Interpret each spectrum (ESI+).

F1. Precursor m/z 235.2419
95.0857  100 "C7H11+", 81.0701  77 "C6H9+", 109.1013  56 "C8H13+", 67.0546  54 "C5H7+", 235.2411  42 "C17H31+ (precursor)", 123.1169  31 "C9H15+", 83.0859  24 "C6H11+", 151.1482  18 "C11H19+", 69.0701  18 "C5H9+", 137.1326  12 "C10H17+"
Annotation: Composition C17H31+; not identified further. Confidence 1.00. Retention time: 7.0 min.
Candidates, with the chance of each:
- heptadeca-8,10-dien-7-ol, CCCCCCC=CC=CC(O)CCCCCC as [M+H-H2O]+ 0.07
- heptadeca-9,11-dien-8-ol, CCCCCC=CC=CC(O)CCCCCCC as [M+H-H2O]+ 0.07
- heptadeca-7,9-dien-6-ol, CCCCCCCC=CC=CC(O)CCCCC as [M+H-H2O]+ 0.07
- 3Z,6Z,9Z-Heptadecatriene, CCC=CCC=CCC=CCCCCCCC as [M+H]+ 0.07
- not listed 0.72

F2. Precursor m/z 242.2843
242.2846  100 "C16H36N+ (precursor)", 57.0704  23 "C4H9+", 71.0859  17 "C5H11+", 184.8889  16, 130.1591  9 "C8H20N+", 140.9471  6, 196.9871  6
Annotation: Composition C16H36N+; not identified further. Class: Organonitrogen compounds. Confidence 1.00. Retention time: 11.8 min.

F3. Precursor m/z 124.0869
124.0871  100 "C6H10N3+ (precursor)", 83.0606  5 "C4H7N2+", 107.0602  2 "C6H7N2+", 84.0445  2, 116.9720  1, 81.0700  1, 95.0858  1, 115.9647  1
Annotation: Composition C6H10N3+; not identified further. Class: Diazines. Confidence 1.00. Retention time: 9.0 min.

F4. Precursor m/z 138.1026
138.1025  100 "C7H12N3+ (precursor)", 97.0762  6 "C5H9N2+", 121.0760  4 "C7H9N2+", 98.0599  1, 57.0453  1 "C2H5N2+", 96.0805  1 "C6H10N+", 55.0546  1 "C4H7+", 56.0499  1 "C3H6N+", 122.0714  1 "C6H8N3+", 114.9483  1
Annotation: Composition C7H12N3+; not identified further. Confidence 1.00. Retention time: 11.8 min.

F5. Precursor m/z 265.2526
265.2529  100 "C18H33O+ (precursor)", 69.0703  69 "C5H9+", 95.0856  65 "C7H11+", 81.0702  60 "C6H9+", 83.0857  59 "C6H11+", 97.1013  57 "C7H13+", 247.2424  55 "C18H31+", 109.1013  40 "C8H13+", 121.1013  40 "C9H13+", 135.1169  40 "C10H15+"
Annotation: Lipid FA 18:1 (C18H34O2, [M+H-H2O]+), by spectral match. (fatty acid). Retention time: 6.8 min.

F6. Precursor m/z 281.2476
95.0856  100 "C7H11+", 81.0701  92 "C6H9+", 69.0703  71 "C5H9+", 83.0857  69 "C6H11+", 97.1013  66 "C7H13+", 109.1013  62 "C8H13+", 71.0859  51 "C5H11+", 67.0546  45 "C5H7+", 55.0548  41 "C4H7+", 99.0806  35 "C6H11O+"
Annotation: Composition C18H33O2+; not identified further. Class: Fatty Acyls. Confidence 1.00. Retention time: 7.0 min.

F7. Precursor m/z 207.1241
165.1138  100 "C8H13N4+", 148.0871  82 "C8H10N3+", 107.0605  62 "C6H7N2+", 124.0871  43 "C6H10N3+", 59.0609  37 "C2H7N2+", 207.1242  31 "C10H15N4O+ (precursor)", 83.0605  25 "C4H7N2+", 166.0978  22 "C8H12N3O+", 115.9642  21, 190.0973  11 "C10H12N3O+"
Annotation: C10H15N4O+; most likely C10H14N4O as [M+H]+. No structure assigned. Confidence 0.97. Retention time: 11.8 min.

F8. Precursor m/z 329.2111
187.1120  100 "C13H15O+", 329.2098  15 "C21H29O3+ (precursor)", 269.1895  9 "C19H25O+", 110.8724  7, 90.9770  6
Annotation: Composition C21H29O3+; not identified further. Confidence 0.98. Retention time: 7.0 min.
Candidates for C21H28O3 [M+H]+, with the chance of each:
- CCc1c(C)ccc2c1C(=O)CC1C(C)(CC(=O)O)CCCC21C 0.08
- COC=C1CC2(C)C(=O)CCC2C2C(C)C=C3CC(=O)CCC3C12 0.03
- not listed 0.89

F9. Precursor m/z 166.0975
124.0870  100 "C6H10N3+", 115.9644  34, 166.0972  29 "C8H12N3O+ (precursor)", 148.0866  21 "C8H10N3+", 116.9720  13, 107.0606  10 "C6H7N2+", 123.0804  10, 83.0608  9 "C4H7N2+", 125.0821  9, 149.0703  7 "C8H9N2O+"
Annotation: C8H12N3O+; most likely C8H11N3O as [M+H]+. No structure assigned. Confidence 0.94. Retention time: 9.2 min.

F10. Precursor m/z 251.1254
193.0834  100 "C9H14NaO3+", 251.1257  99 "C12H20NaO4+ (precursor)", 135.9564  5, 246.7456  5, 164.1655  5, 74.8870  4
Annotation: Composition C12H20NaO4+; not identified further. Confidence 0.93. Retention time: 9.2 min.

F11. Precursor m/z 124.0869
124.0871  100 "C6H10N3+ (precursor)", 83.0607  7 "C4H7N2+", 81.0700  2, 107.0604  2 "C6H7N2+", 99.9726  2, 71.9128  1
Annotation: Composition C6H10N3+; not identified further. Confidence 1.00. Retention time: 11.2 min.

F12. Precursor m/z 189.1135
189.1136  100 "C10H13N4+ (precursor)", 148.0871  59 "C8H10N3+", 107.0605  50 "C6H7N2+", 172.0873  9 "C10H10N3+", 66.0341  4 "C4H4N+", 149.0713  4, 173.0817  3 "C9H9N4+", 73.0287  3
Annotation: Composition C10H13N4+; not identified further. Confidence 0.99. Retention time: 11.8 min.

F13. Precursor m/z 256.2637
256.2638  100 "C16H34NO+ (precursor)", 88.0759  11 "C4H10NO+", 208.9822  6, 102.0917  6 "C5H12NO+", 114.1407  5, 89.9973  5, 57.0706  5 "C4H9+"
Annotation: C16H34NO+; most likely C16H33NO as [M+H]+. No structure assigned. Confidence 0.95. Retention time: 7.5 min.
Candidates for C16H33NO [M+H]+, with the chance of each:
- 4-Dodecylmorpholine, CCCCCCCCCCCCN1CCOCC1 0.28
- Palmitamide, CCCCCCCCCCCCCCCC(N)=O 0.07
- not listed 0.65

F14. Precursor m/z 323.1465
323.1477  100 "C15H24NaO6+ (precursor)", 265.1056  28 "C12H18NaO5+", 235.1304  17 "C12H20NaO3+", 123.0419  12 "C5H8NaO2+", 209.0787  12 "C9H14NaO4+", 177.0894  10 "C9H14NaO2+", 276.0125  7, 78.9558  7, 206.1649  6, 63.9062  5
Annotation: C15H24NaO6+; most likely C15H24O6 as [M+Na]+. No structure assigned. Confidence 0.93. Retention time: 8.7 min.

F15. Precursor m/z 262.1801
262.1805  100 "C16H24NO2+ (precursor)", 58.0657  30 "C3H8N+", 57.0704  8 "C4H9+", 189.0911  8 "C12H13O2+", 245.1536  4 "C16H21O2+", 205.1224  2 "C13H17O2+", 206.1181  2 "C12H16NO2+", 138.1029  1, 147.0810  1 "C10H11O+", 220.1691  1 "C14H22NO+"
Annotation: Composition C16H24NO2+; not identified further. Confidence 1.00. Retention time: 11.8 min.

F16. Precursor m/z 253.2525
71.0859  100 "C5H11+", 99.0805  68 "C6H11O+", 95.0856  54 "C7H11+", 81.0701  37 "C6H9+", 109.1012  33 "C8H13+", 83.0857  31 "C6H11+", 97.1013  24 "C7H13+", 69.0703  21 "C5H9+", 57.0704  20 "C4H9+", 253.2528  18 "C17H33O+ (precursor)"
Annotation: Composition C17H33O+; not identified further. Confidence 1.00. Retention time: 7.0 min.

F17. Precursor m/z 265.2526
265.2529  100 "C18H33O+ (precursor)", 69.0703  70 "C5H9+", 81.0701  62 "C6H9+", 83.0857  58 "C6H11+", 97.1012  51 "C7H13+", 95.0855  50 "C7H11+", 247.2427  49 "C18H31+", 135.1168  38 "C10H15+", 121.1014  36 "C9H13+", 109.1013  35 "C8H13+"
Annotation: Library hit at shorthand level: FA 18:1 | C18H34O2 | [M+H-H2O]+. Compound class: fatty acid. Retention time: 7.8 min.

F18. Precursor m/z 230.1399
230.1403  100 "C12H16N5+ (precursor)", 148.0871  15 "C8H10N3+", 124.0869  11 "C6H10N3+", 189.1129  7 "C10H13N4+", 176.8980  4
Annotation: Composition C12H16N5+; not identified further. Confidence 0.93. Retention time: 8.6 min.

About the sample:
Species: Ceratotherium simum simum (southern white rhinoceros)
Acquired on: Q Exactive
Setting: zoo
Material: feces
Method: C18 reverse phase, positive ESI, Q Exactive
Extract: methanol-water (1:1)
Health: healthy
Latitude and longitude as deposited: 32.88 N, 117.23 W
Sex: female
Data set: SD Zoo - Rhino fecal samples 2019
Repository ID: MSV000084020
